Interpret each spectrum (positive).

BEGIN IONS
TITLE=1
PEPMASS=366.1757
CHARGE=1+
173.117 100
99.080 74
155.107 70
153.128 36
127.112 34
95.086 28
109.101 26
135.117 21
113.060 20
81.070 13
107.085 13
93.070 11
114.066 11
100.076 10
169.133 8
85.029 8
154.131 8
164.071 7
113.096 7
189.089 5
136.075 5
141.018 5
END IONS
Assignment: Likely formula C15H24O9 ([M+NH4]+, ion C15H28NO9+). Confidence 0.94. Observed at 2.8 min.

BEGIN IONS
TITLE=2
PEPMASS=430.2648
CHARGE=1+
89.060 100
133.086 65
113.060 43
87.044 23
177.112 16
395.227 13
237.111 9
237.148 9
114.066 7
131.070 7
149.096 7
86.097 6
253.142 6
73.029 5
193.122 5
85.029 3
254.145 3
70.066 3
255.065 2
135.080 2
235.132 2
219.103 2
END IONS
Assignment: Peaks explained: 133.086 C6H13O3+, 89.060 C4H9O2+. Likely formula C18H36O10 ([M+NH4]+, ion C18H40NO10+). Confidence 0.94. Observed at 2.8 min.
Chance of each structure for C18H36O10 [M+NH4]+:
O=C(O)CCCOCCOCCOCCOCCOCCOCCOCCO (in silico), p=8%
COC(=O)CCOCCOCCOCCOCCOCCOCCOCCO, p=8%
O=CCOCCOCCOCCOCCOCCOCCOCCOCCO (in silico), p=4%
none of these, p=80%

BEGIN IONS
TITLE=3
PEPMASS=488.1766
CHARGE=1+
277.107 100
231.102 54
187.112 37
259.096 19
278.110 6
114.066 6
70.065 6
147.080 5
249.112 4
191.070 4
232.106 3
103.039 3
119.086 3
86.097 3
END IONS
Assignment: Likely formula C21H26O12 ([M+NH4]+, ion C21H30NO12+). Confidence 0.95. Observed at 2.8 min.

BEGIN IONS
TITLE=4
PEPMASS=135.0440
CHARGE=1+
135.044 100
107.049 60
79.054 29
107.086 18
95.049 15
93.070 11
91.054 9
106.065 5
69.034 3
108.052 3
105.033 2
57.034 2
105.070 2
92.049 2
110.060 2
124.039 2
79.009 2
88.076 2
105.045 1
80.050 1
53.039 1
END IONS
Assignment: Fragments: 107.049 C7H7O+, 79.054 C6H7+. Ion formula C8H7O2+; adduct and structure open. Confidence 1.00. Observed at 2.9 min.

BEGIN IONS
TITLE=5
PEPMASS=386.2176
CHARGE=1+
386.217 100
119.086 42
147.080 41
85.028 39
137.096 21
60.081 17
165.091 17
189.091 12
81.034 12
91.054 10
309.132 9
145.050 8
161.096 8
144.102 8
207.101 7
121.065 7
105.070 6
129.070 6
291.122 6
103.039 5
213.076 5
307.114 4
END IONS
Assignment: Main product ions: 165.091 C10H13O2+, 147.080 C10H11O+, 137.096 C9H13O+, 119.086 C9H11+, 85.028 C4H5O2+, 60.081 C3H10N+. Likely formula C19H31NO7 ([M+H]+, ion C19H32NO7+). Class: Fatty Acyls. Confidence 0.91. Observed at 2.9 min.

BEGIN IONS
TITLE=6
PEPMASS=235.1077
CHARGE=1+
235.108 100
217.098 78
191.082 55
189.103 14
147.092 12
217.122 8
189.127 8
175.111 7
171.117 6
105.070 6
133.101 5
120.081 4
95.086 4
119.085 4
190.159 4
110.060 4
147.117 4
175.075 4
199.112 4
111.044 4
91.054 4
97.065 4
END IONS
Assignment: Likely formula C12H14N2O3 ([M+H]+, ion C12H15N2O3+). Confidence 0.94. Observed at 2.9 min.
Chance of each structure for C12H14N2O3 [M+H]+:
4-(2-hydroxyethyl)-6,7-dimethyl-1H-quinoxaline-2,3-dione, Cc1cc2[nH]c(=O)c(=O)n(CCO)c2cc1C, p=29%
none of these, p=71%

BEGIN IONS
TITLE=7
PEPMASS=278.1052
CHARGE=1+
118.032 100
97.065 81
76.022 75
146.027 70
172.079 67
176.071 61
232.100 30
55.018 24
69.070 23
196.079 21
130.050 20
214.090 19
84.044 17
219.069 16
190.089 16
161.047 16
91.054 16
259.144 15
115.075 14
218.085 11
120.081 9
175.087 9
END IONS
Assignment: Likely formula C11H19NO5S ([M+H]+, ion C11H20NO5S+). Class: Carboxylic acids and derivatives. Confidence 0.97. Observed at 2.9 min.
Chance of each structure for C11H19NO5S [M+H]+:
6-(2-acetamido-2-carboxyethyl)sulfanylhexanoic acid, CC(=O)NC(CSCCCCCC(=O)O)C(=O)O, p=12%
CCCC(CC(=O)O)SCC(NC(C)=O)C(=O)O (in silico), p=12%
none of these, p=76%

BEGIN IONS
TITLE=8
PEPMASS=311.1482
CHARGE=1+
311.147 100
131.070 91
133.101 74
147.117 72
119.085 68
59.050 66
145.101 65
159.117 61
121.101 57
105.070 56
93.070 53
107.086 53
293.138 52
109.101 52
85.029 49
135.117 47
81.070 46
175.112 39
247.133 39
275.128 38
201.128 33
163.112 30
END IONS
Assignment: Unassigned. Observed at 2.9 min.

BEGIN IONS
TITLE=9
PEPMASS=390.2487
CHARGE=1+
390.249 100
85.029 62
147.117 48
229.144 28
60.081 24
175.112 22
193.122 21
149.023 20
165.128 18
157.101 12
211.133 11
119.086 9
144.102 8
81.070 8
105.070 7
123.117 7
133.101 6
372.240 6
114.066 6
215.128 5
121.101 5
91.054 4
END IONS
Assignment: Likely formula C19H35NO7 ([M+H]+, ion C19H36NO7+). Confidence 0.97. Observed at 2.9 min.

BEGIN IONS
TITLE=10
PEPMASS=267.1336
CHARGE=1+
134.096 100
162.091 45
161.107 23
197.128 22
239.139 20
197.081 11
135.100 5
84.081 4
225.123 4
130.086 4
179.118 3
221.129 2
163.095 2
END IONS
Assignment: Fragments: 162.091 C10H12NO+, 134.096 C9H12N+. Likely formula C13H18N2O4 ([M+H]+, ion C13H19N2O4+). Class: Carboxylic acids and derivatives. Confidence 0.91. Observed at 3.0 min.
Chance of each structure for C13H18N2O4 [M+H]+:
CC(=O)NC(CCCCn1cccc1C=O)C(=O)O (in silico), p=19%
none of these, p=81%

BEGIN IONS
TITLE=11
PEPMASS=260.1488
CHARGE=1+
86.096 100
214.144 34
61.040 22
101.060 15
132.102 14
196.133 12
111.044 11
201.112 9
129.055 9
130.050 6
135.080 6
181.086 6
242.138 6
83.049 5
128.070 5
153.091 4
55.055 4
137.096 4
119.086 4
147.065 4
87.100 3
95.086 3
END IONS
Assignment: Fragment formulas: 214.144 C11H20NO3+, 196.133 C11H18NO2+, 132.102 C6H14NO2+, 111.044 C6H7O2+, 101.060 C5H9O2+, 86.096 C5H12N+. Likely formula C12H21NO5 ([M+H]+, ion C12H22NO5+). Class: Carboxylic acids and derivatives. Confidence 0.99. Observed at 3.0 min.
Chance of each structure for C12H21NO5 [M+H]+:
6-[(1-carboxy-3-methylbutyl)amino]-6-oxohexanoic acid, CC(C)CC(NC(=O)CCCCC(=O)O)C(=O)O (in silico), p=5%
CCC(C)C(NC(=O)CCCCC(=O)O)C(=O)O (in silico), p=5%
none of these, p=90%

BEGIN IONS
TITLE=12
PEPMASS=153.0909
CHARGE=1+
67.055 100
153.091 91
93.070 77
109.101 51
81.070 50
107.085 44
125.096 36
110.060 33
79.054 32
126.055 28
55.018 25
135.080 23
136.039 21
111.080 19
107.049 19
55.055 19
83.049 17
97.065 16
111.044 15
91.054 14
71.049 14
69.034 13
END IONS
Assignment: Ion formula C9H13O2+; adduct and structure open. Confidence 1.00. Observed at 3.0 min.

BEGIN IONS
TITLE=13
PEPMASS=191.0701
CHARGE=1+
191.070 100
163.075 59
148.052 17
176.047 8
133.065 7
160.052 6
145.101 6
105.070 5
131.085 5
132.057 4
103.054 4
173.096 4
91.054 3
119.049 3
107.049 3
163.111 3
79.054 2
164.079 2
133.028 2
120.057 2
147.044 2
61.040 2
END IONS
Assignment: Main product ions: 163.075 C10H11O2+, 133.065 C9H9O+. Ion formula C11H11O3+; adduct and structure open. Class: Cinnamic acids and derivatives. Confidence 1.00. Observed at 3.0 min.

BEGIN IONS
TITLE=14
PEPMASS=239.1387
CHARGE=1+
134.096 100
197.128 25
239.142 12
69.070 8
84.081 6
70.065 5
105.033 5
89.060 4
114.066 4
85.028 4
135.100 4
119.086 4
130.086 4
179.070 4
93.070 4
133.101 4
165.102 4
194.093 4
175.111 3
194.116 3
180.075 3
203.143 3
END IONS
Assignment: Ion formula C12H19N2O3+; adduct and structure open. Class: Carboxylic acids and derivatives. Confidence 0.99. Observed at 3.0 min.

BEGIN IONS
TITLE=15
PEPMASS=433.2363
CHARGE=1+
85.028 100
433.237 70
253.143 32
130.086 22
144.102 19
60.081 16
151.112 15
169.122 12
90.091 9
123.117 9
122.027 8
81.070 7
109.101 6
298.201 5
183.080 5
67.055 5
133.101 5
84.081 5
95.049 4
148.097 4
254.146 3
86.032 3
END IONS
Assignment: Likely formula C20H36N2O6S ([M+H]+, ion C20H37N2O6S+). Confidence 0.93. Observed at 3.0 min.
Chance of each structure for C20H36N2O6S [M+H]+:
CCCCCC=CC(CC(=O)OC(CC(=O)[O-])C[N+](C)(C)C)SCC(N)C(=O)O (in silico), p=14%
CCCCCC=CC(CC(=O)OC(CCC(=O)[O-])[N+](C)(C)C)SCC(N)C(=O)O (in silico), p=3%
none of these, p=83%

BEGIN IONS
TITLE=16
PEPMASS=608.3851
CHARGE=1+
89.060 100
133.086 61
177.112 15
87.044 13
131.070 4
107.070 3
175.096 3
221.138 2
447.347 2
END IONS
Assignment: Main product ions: 177.112 C8H17O4+, 133.086 C6H13O3+, 89.060 C4H9O2+. Tentative: HO-PEG13-OH (C26H54O14, [M+NH4]+), OCCOCCOCCOCCOCCOCCOCCOCCOCCOCCOCCOCCOCCO, or a close isomer. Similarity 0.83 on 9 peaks. Observed at 3.1 min.

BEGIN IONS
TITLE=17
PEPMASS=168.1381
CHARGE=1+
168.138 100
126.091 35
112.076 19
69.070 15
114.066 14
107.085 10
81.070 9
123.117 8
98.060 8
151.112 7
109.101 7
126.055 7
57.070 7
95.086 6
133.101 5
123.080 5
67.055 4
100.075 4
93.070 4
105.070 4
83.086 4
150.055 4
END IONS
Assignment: Ion formula C10H18NO+; adduct and structure open. Confidence 1.00. Observed at 3.1 min.

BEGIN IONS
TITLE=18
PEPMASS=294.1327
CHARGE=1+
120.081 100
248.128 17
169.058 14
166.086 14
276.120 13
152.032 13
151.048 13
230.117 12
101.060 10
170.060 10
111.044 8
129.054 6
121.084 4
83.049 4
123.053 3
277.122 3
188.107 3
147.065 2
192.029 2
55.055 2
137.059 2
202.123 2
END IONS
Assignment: Peaks explained: 248.128 C14H18NO3+, 230.117 C14H16NO2+, 166.086 C9H12NO2+, 120.081 C8H10N+, 111.044 C6H7O2+, 101.060 C5H9O2+. Likely formula C15H19NO5 ([M+H]+, ion C15H20NO5+). Class: Carboxylic acids and derivatives. Confidence 0.98. Observed at 3.1 min.
Chance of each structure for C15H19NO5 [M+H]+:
6-[(1-carboxy-2-phenylethyl)amino]-6-oxohexanoic acid, O=C(O)CCCCC(=O)NC(Cc1ccccc1)C(=O)O (in silico), p=22%
none of these, p=78%

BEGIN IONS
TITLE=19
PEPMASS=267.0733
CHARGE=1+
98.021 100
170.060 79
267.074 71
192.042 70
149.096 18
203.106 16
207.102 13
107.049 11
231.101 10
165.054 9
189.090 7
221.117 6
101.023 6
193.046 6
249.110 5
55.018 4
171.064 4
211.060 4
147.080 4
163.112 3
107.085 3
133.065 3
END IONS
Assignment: Assigned ions: 192.042 C11H7NNaO+, 170.060 C11H8NO+, 107.049 C7H7O+, 98.021 C2H5NNaO2+. Likely formula C13H12N2O3 ([M+Na]+, ion C13H12N2NaO3+). Confidence 0.96. Observed at 3.1 min.
Chance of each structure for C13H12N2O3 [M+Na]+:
Indolyl-3-acryloylglycine, O=C(O)CNC(=O)C=Cc1c[nH]c2ccccc12, p=18%
2-[3-(1H-indol-2-yl)prop-2-enoylamino]acetic acid, O=C(O)CNC(=O)C=Cc1cc2ccccc2[nH]1, p=18%
none of these, p=64%

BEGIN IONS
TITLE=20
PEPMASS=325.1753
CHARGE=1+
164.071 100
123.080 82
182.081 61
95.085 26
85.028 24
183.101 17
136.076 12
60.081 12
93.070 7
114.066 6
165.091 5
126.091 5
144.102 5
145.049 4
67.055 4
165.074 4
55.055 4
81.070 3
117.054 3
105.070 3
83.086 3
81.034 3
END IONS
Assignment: Fragments: 164.071 C9H10NO2+, 123.080 C8H11O+. Likely formula C16H24N2O5 ([M+H]+, ion C16H25N2O5+). Confidence 0.80. Observed at 3.1 min.

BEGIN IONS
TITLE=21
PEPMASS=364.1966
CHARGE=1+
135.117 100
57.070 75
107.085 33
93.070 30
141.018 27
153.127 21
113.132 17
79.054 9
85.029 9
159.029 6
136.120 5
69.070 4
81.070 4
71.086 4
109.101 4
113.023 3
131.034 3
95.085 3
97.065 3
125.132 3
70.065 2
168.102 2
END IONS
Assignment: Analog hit: 2-(hydroxymethyl)-6-[4-(hydroxymethyl)-1-propan-2-ylcyclohex-3-en-1-yl]oxyoxane-3,4,5-triol | CC(C)C1(OC2OC(CO)C(O)C(O)C2O)CC=C(CO)CC1 | [M+NH4]+ | delta +13.9793 | +O -H2. (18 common, 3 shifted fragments) That gives C16H26O8 ([M+NH4]+). The formula is firmer than the structure. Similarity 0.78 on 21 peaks. Observed at 3.2 min.

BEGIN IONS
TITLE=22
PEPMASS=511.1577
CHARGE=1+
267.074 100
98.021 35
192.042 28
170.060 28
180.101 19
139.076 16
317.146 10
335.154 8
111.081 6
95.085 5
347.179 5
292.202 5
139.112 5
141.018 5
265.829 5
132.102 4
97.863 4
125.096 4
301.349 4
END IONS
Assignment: Ion formula C26H24N4NaO6+; adduct and structure open. Confidence 0.92. Observed at 3.2 min.

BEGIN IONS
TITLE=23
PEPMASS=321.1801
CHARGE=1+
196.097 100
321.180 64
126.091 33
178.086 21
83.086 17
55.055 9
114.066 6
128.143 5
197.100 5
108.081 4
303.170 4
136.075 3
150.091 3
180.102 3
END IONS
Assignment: Tentative composition C17H25N2O4+. Confidence 0.81. Observed at 3.2 min.

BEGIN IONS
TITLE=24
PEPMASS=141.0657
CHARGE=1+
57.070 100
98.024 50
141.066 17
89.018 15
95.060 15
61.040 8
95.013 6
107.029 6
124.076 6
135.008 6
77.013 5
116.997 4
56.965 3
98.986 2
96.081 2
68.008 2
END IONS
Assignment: Main product ions: 98.024 C4H4NO2+, 95.060 C5H7N2+, 95.013 C5H3O2+, 57.070 C4H9+. Ion formula C6H9N2O2+; adduct and structure open. Confidence 0.99. Observed at 3.2 min.

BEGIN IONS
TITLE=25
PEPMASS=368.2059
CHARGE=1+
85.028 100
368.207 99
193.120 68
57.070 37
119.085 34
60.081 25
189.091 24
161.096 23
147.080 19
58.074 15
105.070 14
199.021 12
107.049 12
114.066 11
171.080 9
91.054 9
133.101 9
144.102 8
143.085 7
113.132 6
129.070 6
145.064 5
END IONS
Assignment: Peaks explained: 85.028 C4H5O2+, 57.070 C4H9+. Ion formula C19H30NO6+; adduct and structure open. Class: Fatty Acyls. Confidence 0.98. Observed at 3.2 min.

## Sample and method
Organism: Homo sapiens
Mass spectrometer: Q Exactive
Method: C18 RP-UHPLC, positive mode, Q Exactive
Material: urine
Dataset: IIN - Seed Urine Data
Accession: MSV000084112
